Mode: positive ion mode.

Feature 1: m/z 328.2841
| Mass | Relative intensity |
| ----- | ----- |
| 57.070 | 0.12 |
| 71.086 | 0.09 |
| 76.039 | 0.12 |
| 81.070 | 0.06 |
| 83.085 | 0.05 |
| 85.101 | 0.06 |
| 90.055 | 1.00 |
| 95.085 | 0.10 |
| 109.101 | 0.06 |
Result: Putatively Ala-C16:0 (C19H37NO3, [M+H]+): CCCCCCCCCCCCCCCC(=O)NC(C)C(=O)O Chain, branch and double-bond positions are not determined. Retention 7.7 min.
Annotated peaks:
  m/z 109.101 C8H13+
  m/z 95.085 C7H11+
  m/z 90.055 C3H8NO2+
  m/z 85.101 C6H13+
  m/z 83.085 C6H11+
  m/z 81.070 C6H9+
  m/z 71.086 C5H11+
  m/z 57.070 C4H9+

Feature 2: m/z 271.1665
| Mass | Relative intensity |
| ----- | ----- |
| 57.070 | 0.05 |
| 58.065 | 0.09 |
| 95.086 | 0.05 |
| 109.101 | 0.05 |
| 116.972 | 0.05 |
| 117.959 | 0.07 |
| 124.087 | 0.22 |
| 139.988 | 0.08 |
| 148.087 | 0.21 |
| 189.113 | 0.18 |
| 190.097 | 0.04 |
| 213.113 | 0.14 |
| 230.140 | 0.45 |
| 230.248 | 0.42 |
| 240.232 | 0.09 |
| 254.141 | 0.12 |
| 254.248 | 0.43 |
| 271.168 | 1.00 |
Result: Composition C14H19N6+; not identified further. Another ion of the same compound would help confirm this. Estimated probability 0.95. Retention 12.1 min.
Annotated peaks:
  m/z 271.168 C14H19N6+ precursor
  m/z 230.140 C12H16N5+
  m/z 213.113 C12H13N4+
  m/z 189.113 C10H13N4+
  m/z 148.087 C8H10N3+
  m/z 124.087 C6H10N3+
  m/z 109.101 C8H13+
  m/z 95.086 C7H11+
  m/z 58.065 C3H8N+
  m/z 57.070 C4H9+

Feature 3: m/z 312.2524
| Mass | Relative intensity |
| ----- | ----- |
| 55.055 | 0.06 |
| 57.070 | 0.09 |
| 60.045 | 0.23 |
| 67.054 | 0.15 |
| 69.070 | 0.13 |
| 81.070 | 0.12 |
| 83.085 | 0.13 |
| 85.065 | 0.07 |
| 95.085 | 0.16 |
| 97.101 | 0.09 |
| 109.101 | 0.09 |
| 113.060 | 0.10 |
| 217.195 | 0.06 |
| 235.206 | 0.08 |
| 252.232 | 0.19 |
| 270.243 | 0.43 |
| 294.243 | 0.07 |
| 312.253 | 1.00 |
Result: Composition C18H34NO3+; not identified further. Estimated probability 0.99. Retention 6.7 min.
Annotated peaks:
  m/z 312.253 C18H34NO3+ precursor
  m/z 294.243 C18H32NO2+
  m/z 270.243 C16H32NO2+
  m/z 252.232 C16H30NO+
  m/z 235.206 C16H27O+
  m/z 217.195 C16H25+
  m/z 113.060 C6H9O2+
  m/z 109.101 C8H13+
  m/z 97.101 C7H13+
  m/z 95.085 C7H11+
  m/z 85.065 C5H9O+
  m/z 83.085 C6H11+
  m/z 81.070 C6H9+
  m/z 69.070 C5H9+
  m/z 67.054 C5H7+
  m/z 60.045 C2H6NO+
  m/z 57.070 C4H9+
  m/z 55.055 C4H7+

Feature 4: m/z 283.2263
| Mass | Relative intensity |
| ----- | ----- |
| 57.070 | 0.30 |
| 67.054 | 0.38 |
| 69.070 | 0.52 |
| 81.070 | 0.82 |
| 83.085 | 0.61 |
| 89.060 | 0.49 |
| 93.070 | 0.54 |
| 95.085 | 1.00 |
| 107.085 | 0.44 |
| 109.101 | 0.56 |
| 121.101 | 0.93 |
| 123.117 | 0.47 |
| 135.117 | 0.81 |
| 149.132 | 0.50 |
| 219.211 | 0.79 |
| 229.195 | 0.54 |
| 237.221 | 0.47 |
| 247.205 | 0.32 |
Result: Composition C17H31O3+; not identified further. Estimated probability 0.99. Retention 6.9 min.
Annotated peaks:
  m/z 247.205 C17H27O+
  m/z 237.221 C16H29O+
  m/z 229.195 C17H25+
  m/z 219.211 C16H27+
  m/z 149.132 C11H17+
  m/z 135.117 C10H15+
  m/z 123.117 C9H15+
  m/z 121.101 C9H13+
  m/z 109.101 C8H13+
  m/z 107.085 C8H11+
  m/z 95.085 C7H11+
  m/z 93.070 C7H9+
  m/z 83.085 C6H11+
  m/z 81.070 C6H9+
  m/z 69.070 C5H9+
  m/z 67.054 C5H7+
  m/z 57.070 C4H9+

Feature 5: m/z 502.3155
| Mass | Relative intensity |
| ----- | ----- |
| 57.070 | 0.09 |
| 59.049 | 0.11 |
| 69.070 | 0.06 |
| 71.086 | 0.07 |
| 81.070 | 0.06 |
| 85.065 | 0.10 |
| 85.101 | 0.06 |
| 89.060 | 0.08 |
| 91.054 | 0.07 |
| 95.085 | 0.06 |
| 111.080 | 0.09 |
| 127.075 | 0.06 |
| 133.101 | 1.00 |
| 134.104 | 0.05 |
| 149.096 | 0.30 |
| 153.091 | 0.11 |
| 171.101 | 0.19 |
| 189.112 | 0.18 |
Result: Composition C29H44NO6+; not identified further. Class: Benzene and substituted derivatives. Estimated probability 1.00. Retention 7.6 min.
Annotated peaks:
  m/z 189.112 C9H17O4+
  m/z 171.101 C9H15O3+
  m/z 153.091 C9H13O2+
  m/z 149.096 C10H13O+
  m/z 133.101 C10H13+
  m/z 127.075 C7H11O2+
  m/z 111.080 C7H11O+
  m/z 95.085 C7H11+
  m/z 91.054 C7H7+
  m/z 85.101 C6H13+
  m/z 85.065 C5H9O+
  m/z 81.070 C6H9+
  m/z 71.086 C5H11+
  m/z 69.070 C5H9+
  m/z 59.049 C3H7O+
  m/z 57.070 C4H9+

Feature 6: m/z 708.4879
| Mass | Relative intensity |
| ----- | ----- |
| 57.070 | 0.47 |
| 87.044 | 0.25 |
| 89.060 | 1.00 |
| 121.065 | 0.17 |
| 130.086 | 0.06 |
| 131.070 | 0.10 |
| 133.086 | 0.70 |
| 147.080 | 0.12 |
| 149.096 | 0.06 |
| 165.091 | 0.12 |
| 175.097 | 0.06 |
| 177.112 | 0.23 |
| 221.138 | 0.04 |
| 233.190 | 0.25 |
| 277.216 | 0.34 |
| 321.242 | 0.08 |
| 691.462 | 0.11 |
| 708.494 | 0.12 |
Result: Composition C36H70NO12+; not identified further. Estimated probability 0.99. Retention 6.6 min.
Annotated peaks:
  m/z 708.494 C36H70NO12+ precursor
  m/z 691.462 C36H67O12+
  m/z 321.242 C20H33O3+
  m/z 277.216 C18H29O2+
  m/z 233.190 C16H25O+
  m/z 221.138 C10H21O5+
  m/z 177.112 C8H17O4+
  m/z 175.097 C8H15O4+
  m/z 165.091 C10H13O2+
  m/z 149.096 C10H13O+
  m/z 147.080 C10H11O+
  m/z 133.086 C6H13O3+
  m/z 131.070 C6H11O3+
  m/z 121.065 C8H9O+
  m/z 89.060 C4H9O2+
  m/z 87.044 C4H7O2+
  m/z 57.070 C4H9+

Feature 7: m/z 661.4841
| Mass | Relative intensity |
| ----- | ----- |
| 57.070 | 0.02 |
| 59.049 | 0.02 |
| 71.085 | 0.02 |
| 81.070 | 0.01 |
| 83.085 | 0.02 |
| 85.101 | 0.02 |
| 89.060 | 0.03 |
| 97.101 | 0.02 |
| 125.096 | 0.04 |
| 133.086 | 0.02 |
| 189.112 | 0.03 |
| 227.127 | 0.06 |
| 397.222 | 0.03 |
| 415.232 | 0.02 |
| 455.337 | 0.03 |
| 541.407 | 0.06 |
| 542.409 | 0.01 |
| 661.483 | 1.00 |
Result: C34H70NaO10+; most likely C34H70O10 as [M+Na]+. No structure assigned. Class: Organooxygen compounds. Another ion of the same compound would help confirm this. Estimated probability 0.92. Retention 8.6 min.
Annotated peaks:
  m/z 661.483 C34H70NaO10+ precursor
  m/z 541.407 C29H58NaO7+
  m/z 227.127 C12H19O4+
  m/z 189.112 C9H17O4+
  m/z 125.096 C8H13O+
  m/z 97.101 C7H13+
  m/z 85.101 C6H13+
  m/z 83.085 C6H11+
  m/z 81.070 C6H9+
  m/z 71.085 C5H11+
  m/z 59.049 C3H7O+
  m/z 57.070 C4H9+

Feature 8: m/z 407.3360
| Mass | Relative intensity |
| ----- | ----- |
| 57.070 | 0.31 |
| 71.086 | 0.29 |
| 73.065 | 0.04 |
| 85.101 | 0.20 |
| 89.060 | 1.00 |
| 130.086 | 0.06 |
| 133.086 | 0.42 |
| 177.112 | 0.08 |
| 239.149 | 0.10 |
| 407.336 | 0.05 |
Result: Composition C22H47O6+; not identified further. Estimated probability 0.96. Retention 6.7 min.
Annotated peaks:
  m/z 407.336 C22H47O6+ precursor
  m/z 239.149 C10H23O6+
  m/z 85.101 C6H13+
  m/z 73.065 C4H9O+
  m/z 71.086 C5H11+
  m/z 57.070 C4H9+

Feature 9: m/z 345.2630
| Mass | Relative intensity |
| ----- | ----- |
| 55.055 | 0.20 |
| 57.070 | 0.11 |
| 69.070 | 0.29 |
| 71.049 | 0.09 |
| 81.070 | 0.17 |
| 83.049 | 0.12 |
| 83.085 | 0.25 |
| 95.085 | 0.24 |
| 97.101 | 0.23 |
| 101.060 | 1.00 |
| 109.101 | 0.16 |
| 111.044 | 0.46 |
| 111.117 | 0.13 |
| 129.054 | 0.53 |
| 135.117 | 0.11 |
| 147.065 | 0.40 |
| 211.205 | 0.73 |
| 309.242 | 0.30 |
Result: C19H37O5+; most likely C19H36O5 as [M+H]+. No structure assigned. Estimated probability 0.96. Retention 6.2 min.
Annotated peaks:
  m/z 309.242 C19H33O3+
  m/z 211.205 C14H27O+
  m/z 147.065 C6H11O4+
  m/z 135.117 C10H15+
  m/z 129.054 C6H9O3+
  m/z 111.117 C8H15+
  m/z 111.044 C6H7O2+
  m/z 109.101 C8H13+
  m/z 101.060 C5H9O2+
  m/z 97.101 C7H13+
  m/z 95.085 C7H11+
  m/z 83.085 C6H11+
  m/z 83.049 C5H7O+
  m/z 81.070 C6H9+
  m/z 71.049 C4H7O+
  m/z 69.070 C5H9+
  m/z 57.070 C4H9+
  m/z 55.055 C4H7+

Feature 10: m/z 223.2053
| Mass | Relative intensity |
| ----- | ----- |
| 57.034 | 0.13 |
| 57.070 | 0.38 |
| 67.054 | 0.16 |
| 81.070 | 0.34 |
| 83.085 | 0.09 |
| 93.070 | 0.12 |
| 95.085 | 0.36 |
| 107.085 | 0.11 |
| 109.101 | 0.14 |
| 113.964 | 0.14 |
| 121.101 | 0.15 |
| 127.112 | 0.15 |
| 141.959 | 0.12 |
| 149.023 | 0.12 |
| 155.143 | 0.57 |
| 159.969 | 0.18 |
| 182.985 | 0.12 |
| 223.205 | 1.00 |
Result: Composition C15H27O+; not identified further. Estimated probability 1.00. Retention 6.4 min.
Annotated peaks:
  m/z 223.205 C15H27O+ precursor
  m/z 155.143 C10H19O+
  m/z 127.112 C8H15O+
  m/z 121.101 C9H13+
  m/z 109.101 C8H13+
  m/z 107.085 C8H11+
  m/z 95.085 C7H11+
  m/z 93.070 C7H9+
  m/z 83.085 C6H11+
  m/z 81.070 C6H9+
  m/z 67.054 C5H7+
  m/z 57.070 C4H9+
  m/z 57.034 C3H5O+

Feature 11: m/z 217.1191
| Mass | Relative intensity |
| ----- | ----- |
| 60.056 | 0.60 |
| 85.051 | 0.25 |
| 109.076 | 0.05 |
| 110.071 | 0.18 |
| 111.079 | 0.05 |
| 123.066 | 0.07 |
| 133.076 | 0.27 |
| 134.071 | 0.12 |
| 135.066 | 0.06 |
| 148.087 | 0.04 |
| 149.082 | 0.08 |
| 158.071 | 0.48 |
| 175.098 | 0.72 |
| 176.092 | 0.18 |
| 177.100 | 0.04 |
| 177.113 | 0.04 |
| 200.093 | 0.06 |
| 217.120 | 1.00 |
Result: C10H13N6+; most likely C10H12N6 as [M+H]+. No structure assigned. Estimated probability 0.97. Retention 11.3 min.
Annotated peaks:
  m/z 217.120 C10H13N6+ precursor
  m/z 200.093 C10H10N5+
  m/z 175.098 C9H11N4+
  m/z 158.071 C9H8N3+
  m/z 149.082 C7H9N4+
  m/z 148.087 C8H10N3+
  m/z 135.066 C6H7N4+
  m/z 134.071 C7H8N3+
  m/z 133.076 C8H9N2+
  m/z 123.066 C5H7N4+
  m/z 110.071 C5H8N3+
  m/z 109.076 C6H9N2+
Candidates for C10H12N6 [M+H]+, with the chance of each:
  10% 2-N-(4-methylphenyl)-1,3,5-triazine-2,4,6-triamine, Cc1ccc(Nc2nc(N)nc(N)n2)cc1
  4% 2-N-(3-methylphenyl)-1,3,5-triazine-2,4,6-triamine, Cc1cccc(Nc2nc(N)nc(N)n2)c1
  86% none of these

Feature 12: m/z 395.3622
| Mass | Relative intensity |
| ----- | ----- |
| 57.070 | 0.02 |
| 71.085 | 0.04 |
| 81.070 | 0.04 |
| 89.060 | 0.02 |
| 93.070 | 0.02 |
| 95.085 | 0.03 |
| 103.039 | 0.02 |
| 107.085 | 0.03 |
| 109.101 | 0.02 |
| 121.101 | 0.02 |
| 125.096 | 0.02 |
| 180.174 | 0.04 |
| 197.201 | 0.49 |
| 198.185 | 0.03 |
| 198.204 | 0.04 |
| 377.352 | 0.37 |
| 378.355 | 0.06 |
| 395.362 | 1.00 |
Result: Best ion formula, uncertain: C24H47N2O2+. Estimated probability 0.78. Retention 6.1 min.
Annotated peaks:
  m/z 395.362 C24H47N2O2+ precursor
  m/z 377.352 C24H45N2O+
  m/z 198.185 C12H24NO+
  m/z 197.201 C12H25N2+
  m/z 180.174 C12H22N+
  m/z 125.096 C8H13O+
  m/z 121.101 C9H13+
  m/z 109.101 C8H13+
  m/z 107.085 C8H11+
  m/z 95.085 C7H11+
  m/z 93.070 C7H9+
  m/z 81.070 C6H9+
  m/z 71.085 C5H11+
  m/z 57.070 C4H9+

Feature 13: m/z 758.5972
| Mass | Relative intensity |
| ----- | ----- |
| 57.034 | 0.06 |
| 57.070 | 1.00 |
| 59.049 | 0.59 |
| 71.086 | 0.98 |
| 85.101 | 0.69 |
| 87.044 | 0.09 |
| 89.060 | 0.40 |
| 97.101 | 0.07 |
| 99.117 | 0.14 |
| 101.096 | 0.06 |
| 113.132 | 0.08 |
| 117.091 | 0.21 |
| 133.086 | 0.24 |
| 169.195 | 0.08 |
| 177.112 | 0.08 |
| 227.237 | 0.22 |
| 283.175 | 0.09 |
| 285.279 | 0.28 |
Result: C39H84NO12+; most likely C39H80O12 as [M+NH4]+. No structure assigned. Estimated probability 0.91. Retention 8.8 min.
Annotated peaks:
  m/z 285.279 C18H37O2+
  m/z 283.175 C12H27O7+
  m/z 227.237 C15H31O+
  m/z 177.112 C8H17O4+
  m/z 169.195 C12H25+
  m/z 133.086 C6H13O3+
  m/z 117.091 C6H13O2+
  m/z 113.132 C8H17+
  m/z 101.096 C6H13O+
  m/z 99.117 C7H15+
  m/z 97.101 C7H13+
  m/z 89.060 C4H9O2+
  m/z 87.044 C4H7O2+
  m/z 85.101 C6H13+
  m/z 71.086 C5H11+
  m/z 59.049 C3H7O+
  m/z 57.070 C4H9+
  m/z 57.034 C3H5O+
Candidates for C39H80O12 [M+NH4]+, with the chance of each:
  49% CCCCCCCCCCCCOCC(C)OCC(C)OCC(C)OCC(C)OCC(C)OCCOCCOCCOCCOCCOCCO
  51% none of these

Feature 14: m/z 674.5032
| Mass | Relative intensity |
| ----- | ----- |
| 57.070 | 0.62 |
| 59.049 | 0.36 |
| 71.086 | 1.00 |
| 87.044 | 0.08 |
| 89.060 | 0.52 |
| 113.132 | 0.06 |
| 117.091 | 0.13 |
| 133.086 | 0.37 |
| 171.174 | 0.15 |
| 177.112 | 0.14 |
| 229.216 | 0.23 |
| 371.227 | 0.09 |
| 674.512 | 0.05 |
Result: C33H72NO12+; most likely C33H68O12 as [M+NH4]+. No structure assigned. Class: Organooxygen compounds. Estimated probability 0.98. Retention 6.8 min.
Annotated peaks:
  m/z 674.512 C33H72NO12+ precursor
  m/z 371.227 C16H35O9+
  m/z 229.216 C14H29O2+
  m/z 177.112 C8H17O4+
  m/z 171.174 C11H23O+
  m/z 133.086 C6H13O3+
  m/z 117.091 C6H13O2+
  m/z 113.132 C8H17+
  m/z 89.060 C4H9O2+
  m/z 87.044 C4H7O2+
  m/z 71.086 C5H11+
  m/z 59.049 C3H7O+
  m/z 57.070 C4H9+
Candidates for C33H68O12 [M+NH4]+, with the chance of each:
  21% CCCCCCCCOCC(C)OCC(C)OCC(C)OCCOCCOCCOCCOCCOCCOCCOCCO (in silico)
  4% CCCCCCCCCCCOCCOCCOCCOCCOCCOCCOCCOCCOCCOCCOCCO
  75% none of these

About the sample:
Acquired on: Q Exactive
Study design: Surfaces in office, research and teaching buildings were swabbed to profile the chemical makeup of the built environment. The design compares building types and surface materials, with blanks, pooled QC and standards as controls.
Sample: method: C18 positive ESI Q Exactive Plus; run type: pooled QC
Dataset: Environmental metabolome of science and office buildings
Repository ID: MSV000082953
